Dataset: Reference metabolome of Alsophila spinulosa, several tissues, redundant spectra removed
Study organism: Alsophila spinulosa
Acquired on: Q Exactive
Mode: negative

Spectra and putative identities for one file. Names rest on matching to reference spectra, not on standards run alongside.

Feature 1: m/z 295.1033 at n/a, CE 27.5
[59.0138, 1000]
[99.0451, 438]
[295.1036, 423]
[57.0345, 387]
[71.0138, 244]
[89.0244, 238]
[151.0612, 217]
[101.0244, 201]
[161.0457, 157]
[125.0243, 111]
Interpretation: C11H19O9-; most likely C11H20O9 as [M-H]-. No structure assigned. Class: Fatty Acyls.
Annotated peaks: 57.0345 C3H5O-; 59.0138 C2H3O2-; 71.0138 C3H3O2-; 89.0244 C3H5O3-; 99.0451 C5H7O2-; 101.0244 C4H5O3-; 125.0243 C6H5O3-; 151.0612 C5H11O5-; 161.0457 C6H9O5-; 295.1036 C11H19O9- precursor
Candidates for C11H20O9 [M-H]-, with the chance of each: CC(O)(CC(=O)O)CC(=O)OCC(O)C(O)C(O)CO (in silico) (18%); not listed (82%)

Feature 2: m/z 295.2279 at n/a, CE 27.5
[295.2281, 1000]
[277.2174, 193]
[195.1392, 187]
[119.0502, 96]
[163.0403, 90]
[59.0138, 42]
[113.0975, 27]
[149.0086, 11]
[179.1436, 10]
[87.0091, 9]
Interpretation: The ion is C18H31O3-. Class: Fatty Acyls.
Annotated peaks: 59.0138 C2H3O2-; 87.0091 C3H3O3-; 113.0975 C7H13O-; 119.0502 C8H7O-; 179.1436 C12H19O-; 195.1392 C12H19O2-; 277.2174 C18H29O2- loss of H2O; 295.2281 C18H31O3- precursor

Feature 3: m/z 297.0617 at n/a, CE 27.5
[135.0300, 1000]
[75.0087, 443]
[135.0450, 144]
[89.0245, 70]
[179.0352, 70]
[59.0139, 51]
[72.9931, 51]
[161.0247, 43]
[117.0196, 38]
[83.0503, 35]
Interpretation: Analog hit: 2-[(E)-3-(3,4-dihydroxyphenyl)prop-2-enoyl]oxy-3,4-dihydroxy-2-methylbutanoic acid | CC(OC(=O)C=Cc1ccc(O)c(O)c1)(C(=O)O)C(O)CO | [M-H]- | delta -14.0157 | -CH2. Likely C13H14O8, observed as [M-H]-. Likely change: one CH2 fewer (demethylated form or lower homolog).
Annotated peaks: 59.0139 C2H3O2-; 72.9931 C2HO3-; 75.0087 C2H3O3-; 89.0245 C3H5O3-; 135.0300 C4H7O5-; 135.0450 C8H7O2-; 161.0247 C9H5O3-; 179.0352 C9H7O4-

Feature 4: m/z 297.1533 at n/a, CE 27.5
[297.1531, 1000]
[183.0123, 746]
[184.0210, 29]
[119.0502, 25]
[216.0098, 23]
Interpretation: C16H25O3S-; most likely C16H26O3S as [M-H]-. No structure assigned. Class: Benzene and substituted derivatives.
Annotated peaks: 183.0123 C8H7O3S-; 297.1531 C16H25O3S- precursor
Candidates for C16H26O3S [M-H]-, with the chance of each: 4-decan-3-ylbenzenesulfonic acid, CCCCCCCC(CC)c1ccc(S(=O)(=O)O)cc1 (19%); 4-decan-2-ylbenzenesulfonic acid, CCCCCCCCC(C)c1ccc(S(=O)(=O)O)cc1 (7%); 4-decylbenzenesulfonic acid, CCCCCCCCCCc1ccc(S(=O)(=O)O)cc1 (5%); 4-decan-5-ylbenzenesulfonic acid, CCCCCC(CCCC)c1ccc(S(=O)(=O)O)cc1 (4%); C10-LAS, CCCCCCC(CCC)c1ccc(S(=O)(=O)O)cc1 (4%); not listed (61%)

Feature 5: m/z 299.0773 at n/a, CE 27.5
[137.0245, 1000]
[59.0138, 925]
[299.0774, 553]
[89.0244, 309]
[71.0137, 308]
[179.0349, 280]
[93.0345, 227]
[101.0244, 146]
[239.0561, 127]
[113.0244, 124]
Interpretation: The ion is C13H15O8-.
Annotated peaks: 59.0138 C2H3O2-; 71.0137 C3H3O2-; 89.0244 C3H5O3-; 93.0345 C6H5O-; 101.0244 C4H5O3-; 113.0244 C5H5O3-; 137.0245 C7H5O3-; 179.0349 C9H7O4-; 239.0561 C11H11O6- loss of C2H4O2; 299.0774 C13H15O8- precursor

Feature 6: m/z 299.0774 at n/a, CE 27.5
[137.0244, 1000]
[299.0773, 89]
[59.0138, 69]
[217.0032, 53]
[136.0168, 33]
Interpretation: C13H15O8-; most likely C13H16O8 as [M-H]-. No structure assigned. Class: Organooxygen compounds.
Annotated peaks: 59.0138 C2H3O2-; 137.0244 C7H5O3-; 299.0773 C13H15O8- precursor
Candidates for C13H16O8 [M-H]-, with the chance of each: Benzoic acid + 1O, O-Hex, O=C(O)c1ccc(OC2OC(CO)C(O)C(O)C2O)cc1 (15%); not listed (85%)

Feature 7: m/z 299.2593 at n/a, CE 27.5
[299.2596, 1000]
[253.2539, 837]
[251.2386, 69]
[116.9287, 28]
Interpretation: The ion is C18H35O3-. Class: Fatty Acyls.
Annotated peaks: 251.2386 C17H31O- loss of CH4O2; 253.2539 C17H33O- loss of CH2O2; 299.2596 C18H35O3- precursor

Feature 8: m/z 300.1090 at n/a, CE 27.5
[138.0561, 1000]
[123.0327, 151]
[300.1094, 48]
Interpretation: C13H18NO7-; most likely C13H19NO7 as [M-H]-. No structure assigned.
Annotated peaks: 123.0327 C6H5NO2-•; 138.0561 C7H8NO2-; 300.1094 C13H18NO7- precursor
Candidates for C13H19NO7 [M-H]-, with the chance of each: CCC1=C(C)C(=O)N(C2OC(CO)C(O)C(O)C2O)C1=O (33%); not listed (67%)

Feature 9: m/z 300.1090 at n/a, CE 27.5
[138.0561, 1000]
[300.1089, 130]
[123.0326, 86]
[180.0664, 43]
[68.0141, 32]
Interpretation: C13H18NO7-; most likely C13H19NO7 as [M-H]-. No structure assigned.
Annotated peaks: 138.0561 C7H8NO2-; 180.0664 C9H10NO3-; 300.1089 C13H18NO7- precursor
Candidates for C13H19NO7 [M-H]-, with the chance of each: CCC1=C(C)C(=O)N(C2OC(CO)C(O)C(O)C2O)C1=O (33%); not listed (67%)

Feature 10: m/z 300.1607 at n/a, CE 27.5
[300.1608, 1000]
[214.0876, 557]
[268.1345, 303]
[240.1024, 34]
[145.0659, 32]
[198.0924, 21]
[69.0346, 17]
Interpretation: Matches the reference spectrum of Spirotetramat BYI08330-enol. Formula C18H23NO3, ion [M-H]-, structure COC1CCC2(CC1)NC(=O)C(c1cc(C)ccc1C)=C2O. Could also be COC1CCC2(CC1)NC(=O)C(c1cc(C)ccc1C)C2=O.
Annotated peaks: 69.0346 C4H5O-; 145.0659 C10H9O-; 198.0924 C13H12NO-; 214.0876 C13H12NO2- loss of C5H10O; 240.1024 C15H14NO2- loss of C3H8O; 268.1345 C17H18NO2- loss of CH4O; 300.1608 C18H22NO3- precursor

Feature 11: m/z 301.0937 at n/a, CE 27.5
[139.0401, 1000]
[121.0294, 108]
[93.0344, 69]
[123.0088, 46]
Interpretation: C13H17O8-; most likely C13H18O8 as [M-H]-. No structure assigned. Class: Organooxygen compounds.
Annotated peaks: 93.0344 C6H5O-; 121.0294 C7H5O2-; 139.0401 C7H7O3-
Candidates for C13H18O8 [M-H]-, with the chance of each: Calleryanin, OCc1ccc(OC2OC(CO)C(O)C(O)C2O)c(O)c1 (7%); OCc1ccc(O)c(OC2OC(CO)C(O)C(O)C2O)c1 (in silico) (3%); not listed (90%)

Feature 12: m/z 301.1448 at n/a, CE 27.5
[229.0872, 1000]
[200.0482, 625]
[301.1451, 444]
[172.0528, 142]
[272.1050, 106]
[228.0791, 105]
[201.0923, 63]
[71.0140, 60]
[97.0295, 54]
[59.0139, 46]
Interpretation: C18H21O4-; most likely C18H22O4 as [M-H]-. No structure assigned.
Annotated peaks: 59.0139 C2H3O2-; 71.0140 C3H3O2-; 97.0295 C5H5O2-; 172.0528 C11H8O2-•; 200.0482 C12H8O3-•; 201.0923 C13H13O2-; 228.0791 C14H12O3-•; 229.0872 C14H13O3- loss of C4H8O; 272.1050 C16H16O4-•; 301.1451 C18H21O4- precursor

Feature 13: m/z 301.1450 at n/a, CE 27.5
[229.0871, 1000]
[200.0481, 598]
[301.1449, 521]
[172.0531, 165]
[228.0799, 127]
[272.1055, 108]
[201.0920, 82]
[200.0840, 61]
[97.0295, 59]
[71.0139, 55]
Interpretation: C18H21O4-; most likely C18H22O4 as [M-H]-. No structure assigned.
Annotated peaks: 71.0139 C3H3O2-; 97.0295 C5H5O2-; 172.0531 C11H8O2-•; 200.0481 C12H8O3-•; 201.0920 C13H13O2-; 228.0799 C14H12O3-•; 229.0871 C14H13O3- loss of C4H8O; 272.1055 C16H16O4-•; 301.1449 C18H21O4- precursor

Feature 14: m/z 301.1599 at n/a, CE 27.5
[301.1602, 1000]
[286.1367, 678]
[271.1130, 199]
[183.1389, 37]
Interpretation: C22H21O-; most likely C22H22O as [M-H]-. No structure assigned.
Annotated peaks: 271.1130 C20H15O- loss of C2H6; 286.1367 C21H18O-•; 301.1602 C22H21O- precursor

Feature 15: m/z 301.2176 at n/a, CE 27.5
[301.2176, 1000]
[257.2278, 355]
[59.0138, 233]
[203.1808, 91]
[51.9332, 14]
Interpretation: [M-H]- of FA 20:5, C20H30O2.
Annotated peaks: 59.0138 C2H3O2-; 203.1808 C15H23- loss of C5H6O2; 257.2278 C19H29- loss of CO2; 301.2176 C20H29O2- precursor

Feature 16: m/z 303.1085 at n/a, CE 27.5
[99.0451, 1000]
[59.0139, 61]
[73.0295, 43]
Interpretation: The ion is C13H19O8-.
Annotated peaks: 59.0139 C2H3O2-; 73.0295 C3H5O2-; 99.0451 C5H7O2-

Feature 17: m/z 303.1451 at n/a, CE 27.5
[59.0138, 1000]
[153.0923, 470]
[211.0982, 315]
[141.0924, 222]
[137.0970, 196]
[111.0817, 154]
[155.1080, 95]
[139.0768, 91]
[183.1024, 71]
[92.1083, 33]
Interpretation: The ion is C14H23O7-.
Annotated peaks: 59.0138 C2H3O2-; 111.0817 C7H11O-; 137.0970 C9H13O-; 139.0768 C8H11O2-; 141.0924 C8H13O2-; 153.0923 C9H13O2-; 155.1080 C9H15O2-; 183.1024 C10H15O3-; 211.0982 C11H15O4- loss of C3H8O3

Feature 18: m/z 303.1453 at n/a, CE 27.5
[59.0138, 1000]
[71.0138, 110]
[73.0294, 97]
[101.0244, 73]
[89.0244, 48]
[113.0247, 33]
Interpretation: C14H23O7-; most likely C14H24O7 as [M-H]-. No structure assigned. Class: Fatty Acyls.
Annotated peaks: 59.0138 C2H3O2-; 71.0138 C3H3O2-; 73.0294 C3H5O2-; 89.0244 C3H5O3-; 101.0244 C4H5O3-
Candidates for C14H24O7 [M-H]-, with the chance of each: CCC=CCCOC1OC(COC(C)=O)C(O)C(O)C1O (in silico) (15%); not listed (85%)

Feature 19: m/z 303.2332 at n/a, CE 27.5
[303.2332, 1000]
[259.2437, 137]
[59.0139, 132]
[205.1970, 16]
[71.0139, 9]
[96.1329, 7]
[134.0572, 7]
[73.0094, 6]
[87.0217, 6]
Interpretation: C20H31O2-; most likely C20H32O2 as [M-H]-. No structure assigned. Class: Fatty Acyls.
Annotated peaks: 59.0139 C2H3O2-; 71.0139 C3H3O2-; 205.1970 C15H25- loss of C5H6O2; 259.2437 C19H31- loss of CO2; 303.2332 C20H31O2- precursor

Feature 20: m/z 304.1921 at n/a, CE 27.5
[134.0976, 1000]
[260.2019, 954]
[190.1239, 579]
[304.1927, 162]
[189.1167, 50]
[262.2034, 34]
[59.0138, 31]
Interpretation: Tentative composition C18H26NO3-.
Annotated peaks: 134.0976 C9H12N-; 190.1239 C12H16NO-; 260.2019 C17H26NO- loss of CO2; 304.1927 C18H26NO3- precursor

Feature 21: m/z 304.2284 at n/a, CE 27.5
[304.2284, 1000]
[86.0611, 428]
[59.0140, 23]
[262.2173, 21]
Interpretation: C19H30NO2-; most likely C19H31NO2 as [M-H]-. No structure assigned. Class: Benzene and substituted derivatives.
Annotated peaks: 59.0140 C2H3O2-; 86.0611 C4H8NO-; 262.2173 C17H28NO- loss of C2H2O; 304.2284 C19H30NO2- precursor
Candidates for C19H31NO2 [M-H]-, with the chance of each: 3-(3,5-ditert-butyl-4-hydroxyphenyl)-N-ethylpropanamide, CCNC(=O)CCc1cc(C(C)(C)C)c(O)c(C(C)(C)C)c1 (13%); CN(C)C(=O)CCc1cc(C(C)(C)C)c(O)c(C(C)(C)C)c1 (5%); not listed (82%)

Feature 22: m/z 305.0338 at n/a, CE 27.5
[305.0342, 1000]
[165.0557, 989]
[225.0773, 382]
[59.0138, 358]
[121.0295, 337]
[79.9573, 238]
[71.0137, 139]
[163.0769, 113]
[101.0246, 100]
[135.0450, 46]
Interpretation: Tentative composition C11H13O8S-.
Annotated peaks: 59.0138 C2H3O2-; 71.0137 C3H3O2-; 101.0246 C4H5O3-; 121.0295 C7H5O2-; 135.0450 C8H7O2-; 163.0769 C10H11O2-; 165.0557 C9H9O3-; 225.0773 C11H13O5- loss of SO3; 305.0342 C11H13O8S- precursor

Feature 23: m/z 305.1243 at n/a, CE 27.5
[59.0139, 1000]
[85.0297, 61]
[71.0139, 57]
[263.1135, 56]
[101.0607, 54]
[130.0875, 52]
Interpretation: The ion is C13H21O8-.
Annotated peaks: 59.0139 C2H3O2-; 71.0139 C3H3O2-; 85.0297 C4H5O2-; 101.0607 C5H9O2-; 263.1135 C11H19O7- loss of C2H2O

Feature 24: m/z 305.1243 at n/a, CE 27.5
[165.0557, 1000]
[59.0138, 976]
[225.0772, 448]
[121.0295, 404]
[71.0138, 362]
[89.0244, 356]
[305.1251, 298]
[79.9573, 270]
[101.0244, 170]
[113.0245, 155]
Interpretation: Tentative composition C13H21O8-.
Annotated peaks: 59.0138 C2H3O2-; 71.0138 C3H3O2-; 89.0244 C3H5O3-; 101.0244 C4H5O3-; 113.0245 C5H5O3-; 121.0295 C7H5O2-; 165.0557 C9H9O3-; 225.0772 C11H13O5- loss of C2H8O3; 305.1251 C13H21O8- precursor

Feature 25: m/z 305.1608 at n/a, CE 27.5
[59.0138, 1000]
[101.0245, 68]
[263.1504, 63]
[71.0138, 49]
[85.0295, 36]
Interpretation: The ion is C14H25O7-. Class: Fatty Acyls.
Annotated peaks: 59.0138 C2H3O2-; 71.0138 C3H3O2-; 101.0245 C4H5O3-; 263.1504 C12H23O6- loss of C2H2O

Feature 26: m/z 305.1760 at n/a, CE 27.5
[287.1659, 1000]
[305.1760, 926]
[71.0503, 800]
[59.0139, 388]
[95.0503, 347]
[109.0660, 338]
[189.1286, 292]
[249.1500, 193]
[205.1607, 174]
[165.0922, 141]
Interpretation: C18H25O4-; most likely C18H26O4 as [M-H]-. No structure assigned.
Annotated peaks: 59.0139 C2H3O2-; 71.0503 C4H7O-; 95.0503 C6H7O-; 109.0660 C7H9O-; 165.0922 C10H13O2-; 189.1286 C13H17O-; 205.1607 C14H21O-; 249.1500 C15H21O3- loss of C3H4O; 287.1659 C18H23O3- loss of H2O; 305.1760 C18H25O4- precursor
Candidates for C18H26O4 [M-H]-, with the chance of each: CCC(O)C=CC1C(=O)C=CC1CC=CCCCCC(=O)O (9%); CCC(=O)C=CC1=C(CCCCCCCC(=O)O)C(=O)CC1 (in silico) (5%); not listed (86%)

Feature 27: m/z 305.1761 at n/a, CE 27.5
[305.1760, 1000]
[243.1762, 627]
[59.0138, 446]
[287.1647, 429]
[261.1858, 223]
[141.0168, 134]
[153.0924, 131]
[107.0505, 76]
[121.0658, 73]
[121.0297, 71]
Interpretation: C18H25O4-; most likely C18H26O4 as [M-H]-. No structure assigned.
Annotated peaks: 59.0138 C2H3O2-; 107.0505 C7H7O-; 121.0297 C7H5O2-; 121.0658 C8H9O-; 153.0924 C9H13O2-; 243.1762 C17H23O- loss of CH2O3; 261.1858 C17H25O2- loss of CO2; 287.1647 C18H23O3- loss of H2O; 305.1760 C18H25O4- precursor

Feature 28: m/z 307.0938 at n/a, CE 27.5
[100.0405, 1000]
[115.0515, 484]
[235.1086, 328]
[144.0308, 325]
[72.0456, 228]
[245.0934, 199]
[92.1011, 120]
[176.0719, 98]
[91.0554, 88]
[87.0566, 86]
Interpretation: C14H15N2O6-; most likely C14H16N2O6 as [M-H]-. No structure assigned. Class: Carboxylic acids and derivatives.
Annotated peaks: 72.0456 C3H6NO-; 87.0566 C3H7N2O-; 91.0554 C7H7-; 100.0405 C4H6NO2-; 115.0515 C4H7N2O2-; 144.0308 C5H6NO4-; 176.0719 C10H10NO2-; 235.1086 C12H15N2O3- loss of C2O3; 245.0934 C13H13N2O3- loss of CH2O3

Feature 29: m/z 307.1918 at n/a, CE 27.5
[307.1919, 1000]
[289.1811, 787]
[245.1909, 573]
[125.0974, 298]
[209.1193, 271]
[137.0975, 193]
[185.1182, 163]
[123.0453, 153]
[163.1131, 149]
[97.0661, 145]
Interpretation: The ion is C18H27O4-.
Annotated peaks: 97.0661 C6H9O-; 123.0453 C7H7O2-; 125.0974 C8H13O-; 137.0975 C9H13O-; 163.1131 C11H15O-; 185.1182 C10H17O3-; 209.1193 C12H17O3- loss of C6H10O; 245.1909 C17H25O- loss of CH2O3; 289.1811 C18H25O3- loss of H2O; 307.1919 C18H27O4- precursor

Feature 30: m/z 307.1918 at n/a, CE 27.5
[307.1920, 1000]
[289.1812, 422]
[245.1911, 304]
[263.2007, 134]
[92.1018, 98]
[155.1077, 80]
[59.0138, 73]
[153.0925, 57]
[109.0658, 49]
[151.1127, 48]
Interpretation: The ion is C18H27O4-.
Annotated peaks: 59.0138 C2H3O2-; 109.0658 C7H9O-; 151.1127 C10H15O-; 153.0925 C9H13O2-; 155.1077 C9H15O2-; 245.1911 C17H25O- loss of CH2O3; 289.1812 C18H25O3- loss of H2O; 307.1920 C18H27O4- precursor

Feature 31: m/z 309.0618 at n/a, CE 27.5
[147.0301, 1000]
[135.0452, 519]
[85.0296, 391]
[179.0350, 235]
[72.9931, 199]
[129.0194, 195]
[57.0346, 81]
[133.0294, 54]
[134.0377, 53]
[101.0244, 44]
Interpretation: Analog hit: caftaric acid | O=C(C=Cc1ccc(O)c(O)c1)OC(C(=O)O)C(O)C(=O)O | [M-H]- | delta -1.9793 | +CH2 -O. Ion C14H13O8-, neutral C14H14O8. The scaffold is a hypothesis.
Annotated peaks: 57.0346 C3H5O-; 72.9931 C2HO3-; 85.0296 C4H5O2-; 101.0244 C4H5O3-; 129.0194 C5H5O4-; 133.0294 C8H5O2-; 135.0452 C8H7O2-; 147.0301 C5H7O5-; 179.0350 C9H7O4-

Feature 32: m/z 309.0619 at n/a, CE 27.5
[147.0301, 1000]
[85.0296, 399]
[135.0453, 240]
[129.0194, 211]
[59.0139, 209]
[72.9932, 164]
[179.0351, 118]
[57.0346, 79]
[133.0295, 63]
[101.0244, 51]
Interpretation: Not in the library, but it fragments like caftaric acid (O=C(C=Cc1ccc(O)c(O)c1)OC(C(=O)O)C(O)C(=O)O) offset by -1.9793 = +CH2 -O. Formula C14H14O8, [M-H]-. Treat the relationship as a lead only.
Annotated peaks: 57.0346 C3H5O-; 59.0139 C2H3O2-; 72.9932 C2HO3-; 85.0296 C4H5O2-; 101.0244 C4H5O3-; 129.0194 C5H5O4-; 133.0295 C8H5O2-; 135.0453 C8H7O2-; 147.0301 C5H7O5-; 179.0351 C9H7O4-

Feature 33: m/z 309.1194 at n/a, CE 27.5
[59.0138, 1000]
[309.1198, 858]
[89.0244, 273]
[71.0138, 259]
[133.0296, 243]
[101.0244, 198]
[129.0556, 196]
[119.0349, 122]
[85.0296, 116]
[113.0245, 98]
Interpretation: Level 3: related to the [M-H]- ion of Trehalose, OCC1OC(OC2OC(CO)C(O)C(O)C2O)C(O)C(O)C1O, with -O2 (-31.9898 Da). Formula C12H22O9, [M-H]-. Probably two oxygens fewer; the site is not known. The scaffold is a hypothesis.
Annotated peaks: 59.0138 C2H3O2-; 71.0138 C3H3O2-; 85.0296 C4H5O2-; 89.0244 C3H5O3-; 101.0244 C4H5O3-; 113.0245 C5H5O3-; 119.0349 C4H7O4-; 129.0556 C6H9O3-; 309.1198 C12H21O9- precursor

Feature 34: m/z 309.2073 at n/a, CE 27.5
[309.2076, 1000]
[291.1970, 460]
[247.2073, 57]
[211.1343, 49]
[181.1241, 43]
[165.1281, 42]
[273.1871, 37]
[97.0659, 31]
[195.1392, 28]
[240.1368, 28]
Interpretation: The ion is C18H29O4-. Class: Fatty Acyls.
Annotated peaks: 97.0659 C6H9O-; 165.1281 C11H17O-; 181.1241 C11H17O2-; 195.1392 C12H19O2-; 211.1343 C12H19O3- loss of C6H10O; 247.2073 C17H27O- loss of CH2O3; 273.1871 C18H25O2- loss of 2 H2O; 291.1970 C18H27O3- loss of H2O; 309.2076 C18H29O4- precursor

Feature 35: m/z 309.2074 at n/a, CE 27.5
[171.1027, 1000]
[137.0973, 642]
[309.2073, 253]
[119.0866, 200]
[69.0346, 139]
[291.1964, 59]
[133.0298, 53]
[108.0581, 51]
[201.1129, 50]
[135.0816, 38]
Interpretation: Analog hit: FA 18:2;O3 | [M-H]- | delta -18.0106 | -H2O. Ion formula C18H29O4-. Reads as water lost: an anhydro form, or an in-source dehydration ion of the same compound. The formula is firmer than the structure.
Annotated peaks: 69.0346 C4H5O-; 119.0866 C9H11-; 135.0816 C9H11O-; 137.0973 C9H13O-; 171.1027 C9H15O3-; 201.1129 C10H17O4-; 291.1964 C18H27O3- loss of H2O; 309.2073 C18H29O4- precursor

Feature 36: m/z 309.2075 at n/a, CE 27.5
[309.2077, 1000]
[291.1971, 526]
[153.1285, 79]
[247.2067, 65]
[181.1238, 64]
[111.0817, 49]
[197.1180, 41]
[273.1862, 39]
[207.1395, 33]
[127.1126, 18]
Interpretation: The ion is C18H29O4-. Class: Fatty Acyls.
Annotated peaks: 111.0817 C7H11O-; 153.1285 C10H17O-; 181.1238 C11H17O2-; 197.1180 C11H17O3-; 207.1395 C13H19O2-; 247.2067 C17H27O- loss of CH2O3; 273.1862 C18H25O2- loss of 2 H2O; 291.1971 C18H27O3- loss of H2O; 309.2077 C18H29O4- precursor

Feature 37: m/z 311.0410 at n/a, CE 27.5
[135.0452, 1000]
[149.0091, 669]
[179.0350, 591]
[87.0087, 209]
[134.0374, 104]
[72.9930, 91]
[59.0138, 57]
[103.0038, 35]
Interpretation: [M-H]- of caftaric acid (C13H12O9); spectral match. c1(O)ccc(C=CC(=O)OC(C(=O)O)C(O)C(=O)O)cc1O. Class: Phenylpropanoids and polyketides / Cinnamic acids and derivatives.
Annotated peaks: 59.0138 C2H3O2- acetate or sugar cross-ring ion; 72.9930 C2HO3-; 87.0087 C3H3O3-; 103.0038 C3H3O4-; 134.0374 C8H6O2-•; 135.0452 C8H7O2-; 149.0091 C4H5O6-; 179.0350 C9H7O4- caffeate

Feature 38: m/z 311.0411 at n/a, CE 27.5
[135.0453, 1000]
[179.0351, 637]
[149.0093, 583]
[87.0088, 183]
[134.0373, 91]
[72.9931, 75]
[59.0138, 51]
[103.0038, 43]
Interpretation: [M-H]- of caftaric acid (C13H12O9); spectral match. O=C(C=Cc1ccc(O)c(O)c1)OC(C(=O)O)C(O)C(=O)O. (Phenylpropanoids and polyketides / Cinnamic acids and derivatives).
Annotated peaks: 59.0138 C2H3O2- acetate or sugar cross-ring ion; 72.9931 C2HO3-; 87.0088 C3H3O3-; 103.0038 C3H3O4-; 135.0453 C8H7O2-; 149.0093 C4H5O6-; 179.0351 C9H7O4- caffeate
